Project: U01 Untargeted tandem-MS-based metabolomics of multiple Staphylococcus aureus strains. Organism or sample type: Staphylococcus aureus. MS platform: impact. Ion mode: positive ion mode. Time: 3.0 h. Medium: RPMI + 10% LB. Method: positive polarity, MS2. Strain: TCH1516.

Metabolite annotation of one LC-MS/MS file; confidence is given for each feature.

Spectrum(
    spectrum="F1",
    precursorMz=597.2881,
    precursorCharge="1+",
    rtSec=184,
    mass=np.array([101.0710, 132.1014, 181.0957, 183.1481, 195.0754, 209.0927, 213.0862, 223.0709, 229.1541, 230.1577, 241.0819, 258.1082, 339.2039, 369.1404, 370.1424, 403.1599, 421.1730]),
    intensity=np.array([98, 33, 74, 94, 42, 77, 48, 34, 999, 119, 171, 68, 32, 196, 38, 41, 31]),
    annotation=["C4H9N2O+", "", "C9H13N2O2+", "C10H19N2O+", "C9H11N2O3+", "C10H13N2O3+", "", "", "C11H21N2O3+", "", "", "C10H16N3O5+", "", "C15H21N4O7+", "", "", ""]
)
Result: Ion C26H41N6O10+, likely [M+H]+ of C26H40N6O10; structure open. Confidence 0.94.
Possible structures for C26H40N6O10 [M+H]+ (probability): CCC(C)C(NC(=O)C1CCCN1C(=O)C(CCC(N)=O)NC(=O)C(CCC(=O)O)NC(=O)C1CCC(=O)N1)C(=O)O (in silico): 11%; CC(C)CC(NC(=O)C1CCCN1C(=O)C(CCC(N)=O)NC(=O)C(CCC(=O)O)NC(=O)C1CCC(=O)N1)C(=O)O (in silico): 3%; something else: 86%

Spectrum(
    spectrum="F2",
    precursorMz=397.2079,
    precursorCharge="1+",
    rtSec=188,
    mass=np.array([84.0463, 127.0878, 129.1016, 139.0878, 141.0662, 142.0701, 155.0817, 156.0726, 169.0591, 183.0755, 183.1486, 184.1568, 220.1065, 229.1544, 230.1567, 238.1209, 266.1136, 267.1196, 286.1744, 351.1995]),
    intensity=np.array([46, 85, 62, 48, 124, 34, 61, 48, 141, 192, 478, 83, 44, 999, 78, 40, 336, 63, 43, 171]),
    annotation=["", "", "C6H13N2O+", "", "C6H9N2O2+", "", "C7H11N2O2+", "", "C7H9N2O3+", "C8H11N2O3+", "C10H19N2O+", "", "C11H14N3O2+ loss of C7H15NO4", "C11H21N2O3+ loss of C7H8N2O3", "", "C16H16NO+ loss of C2H13N3O5", "C12H16N3O4+ loss of C6H13NO2", "", "C13H24N3O4+ loss of C5H5NO2", "C17H27N4O4+ loss of CH2O2"]
)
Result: Ion C18H29N4O6+, likely [M+H]+ of C18H28N4O6; structure open. Class: Polypeptides. Confidence 0.93.
Possible structures for C18H28N4O6 [M+H]+ (probability): CCC(C)C(NC(=O)C1CCCN1C(=O)CNC(=O)C1CCC(=O)N1)C(=O)O (in silico): 18%; CC(C)CC(NC(=O)C1CCCN1C(=O)CNC(=O)C1CCC(=O)N1)C(=O)O (in silico): 5%; something else: 77%

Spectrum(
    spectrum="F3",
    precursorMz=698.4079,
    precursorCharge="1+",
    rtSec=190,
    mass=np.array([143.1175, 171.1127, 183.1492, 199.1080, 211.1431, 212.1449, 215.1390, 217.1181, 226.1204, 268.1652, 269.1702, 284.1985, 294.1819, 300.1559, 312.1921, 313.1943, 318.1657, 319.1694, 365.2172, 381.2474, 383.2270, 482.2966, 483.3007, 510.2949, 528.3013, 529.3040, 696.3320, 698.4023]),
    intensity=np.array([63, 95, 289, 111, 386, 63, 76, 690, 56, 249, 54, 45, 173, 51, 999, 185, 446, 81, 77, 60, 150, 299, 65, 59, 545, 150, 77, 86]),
    annotation=["C7H15N2O+", "C8H15N2O2+", "C10H19N2O+", "C9H15N2O3+", "C11H19N2O2+", "", "C10H19N2O3+", "", "", "C13H22N3O3+", "", "", "", "", "", "", "", "", "", "", "", "", "", "", "", "", "", "C32H56N7O10+ (precursor)"]
)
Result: Ion C32H56N7O10+, likely [M+H]+ of C32H55N7O10; structure open. Class: Polypeptides. Confidence 0.99.

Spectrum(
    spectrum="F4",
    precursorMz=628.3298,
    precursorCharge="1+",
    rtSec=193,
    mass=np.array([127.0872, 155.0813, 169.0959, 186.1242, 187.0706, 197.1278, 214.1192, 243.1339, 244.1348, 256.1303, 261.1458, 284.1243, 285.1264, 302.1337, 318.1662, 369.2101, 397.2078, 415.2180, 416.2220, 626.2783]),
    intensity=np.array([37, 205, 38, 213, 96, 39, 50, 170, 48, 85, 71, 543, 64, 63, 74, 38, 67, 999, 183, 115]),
    annotation=["", "C7H11N2O2+", "", "C8H16N3O2+", "", "", "C9H16N3O3+", "", "", "", "", "", "", "", "", "", "", "C18H31N4O7+", "", ""]
)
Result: Ion C27H46N7O10+, likely [M+H]+ of C27H45N7O10; structure open. Confidence 0.99.
Possible structures for C27H45N7O10 [M+H]+ (probability): CCC(C)C(NC(=O)C(CCC(=O)O)NC(=O)CNC(=O)C1CCCN1C(=O)C(NC(=O)C(N)CC(N)=O)C(C)C)C(=O)O (in silico): 8%; CC(C)CC(NC(=O)C(CCC(=O)O)NC(=O)CNC(=O)C1CCCN1C(=O)C(NC(=O)C(N)CC(N)=O)C(C)C)C(=O)O (in silico): 3%; something else: 89%

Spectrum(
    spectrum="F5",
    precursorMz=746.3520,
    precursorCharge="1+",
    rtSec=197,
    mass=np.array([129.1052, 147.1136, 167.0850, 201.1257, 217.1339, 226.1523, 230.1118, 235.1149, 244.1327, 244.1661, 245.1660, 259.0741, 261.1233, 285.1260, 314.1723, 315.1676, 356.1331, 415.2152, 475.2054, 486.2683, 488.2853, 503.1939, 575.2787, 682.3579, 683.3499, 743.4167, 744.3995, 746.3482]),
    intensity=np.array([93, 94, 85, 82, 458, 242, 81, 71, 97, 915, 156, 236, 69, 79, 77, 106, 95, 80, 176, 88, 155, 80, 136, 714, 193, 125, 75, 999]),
    annotation=["", "C6H15N2O2+", "", "", "C13H17N2O+", "", "", "", "", "C11H22N3O3+", "", "", "C14H17N2O3+", "", "", "", "", "", "", "", "", "", "", "", "", "", "", "C35H52N7O9S+ (precursor)"]
)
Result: Ion C35H52N7O9S+, likely [M+H]+ of C35H51N7O9S; structure open. Class: Polypeptides. Confidence 0.92.
Possible structures for C35H51N7O9S [M+H]+ (probability): CS(=O)CCC(NC(=O)C1CCC(=O)N1)C(=O)N1CCCC1C(=O)NC(Cc1ccccc1)C(=O)N1CCCC1C(=O)NC(CCCCN)C(=O)O (in silico): 13%; something else: 87%

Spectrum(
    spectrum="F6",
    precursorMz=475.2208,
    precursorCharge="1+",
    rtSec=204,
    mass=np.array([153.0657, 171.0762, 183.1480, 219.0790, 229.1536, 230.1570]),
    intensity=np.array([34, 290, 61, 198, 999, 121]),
    annotation=["", "C7H11N2O3+", "C10H19N2O+", "", "C11H21N2O3+", ""]
)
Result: Composition C20H35N4O7S+; not identified further. Confidence 1.00.

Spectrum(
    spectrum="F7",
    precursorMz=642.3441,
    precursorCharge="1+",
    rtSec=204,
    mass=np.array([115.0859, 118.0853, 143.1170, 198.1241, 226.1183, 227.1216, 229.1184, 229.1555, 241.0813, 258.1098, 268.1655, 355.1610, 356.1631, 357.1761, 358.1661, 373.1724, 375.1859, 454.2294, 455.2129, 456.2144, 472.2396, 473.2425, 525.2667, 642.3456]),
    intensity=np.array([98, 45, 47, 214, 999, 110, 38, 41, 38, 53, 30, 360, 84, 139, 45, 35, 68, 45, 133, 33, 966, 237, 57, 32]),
    annotation=["C5H11N2O+", "C5H12NO2+", "C7H15N2O+", "C9H16N3O2+", "C10H16N3O3+", "", "", "C11H21N2O3+", "", "", "", "", "", "", "", "", "C15H27N4O7+", "", "", "", "", "", "", "C28H48N7O10+ (precursor)"]
)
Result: Ion C28H48N7O10+, likely [M+H]+ of C28H47N7O10; structure open. Class: Polypeptides. Confidence 0.97.
Possible structures for C28H47N7O10 [M+H]+ (probability): CCC(C)C(NC(=O)CN)C(=O)N1CCCC1C(=O)NC(CCC(N)=O)C(=O)NC(CCC(=O)O)C(=O)NC(C(=O)O)C(C)C (in silico): 10%; something else: 90%

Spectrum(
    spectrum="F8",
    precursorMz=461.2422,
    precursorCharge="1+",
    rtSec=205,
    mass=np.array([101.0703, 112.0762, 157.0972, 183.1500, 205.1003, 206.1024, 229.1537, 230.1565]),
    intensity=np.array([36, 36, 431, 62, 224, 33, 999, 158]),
    annotation=["", "", "C7H13N2O2+", "C10H19N2O+", "", "", "C11H21N2O3+", ""]
)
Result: Composition C20H37N4O6S+; not identified further. Class: Carboxylic acids and derivatives. Confidence 0.99.
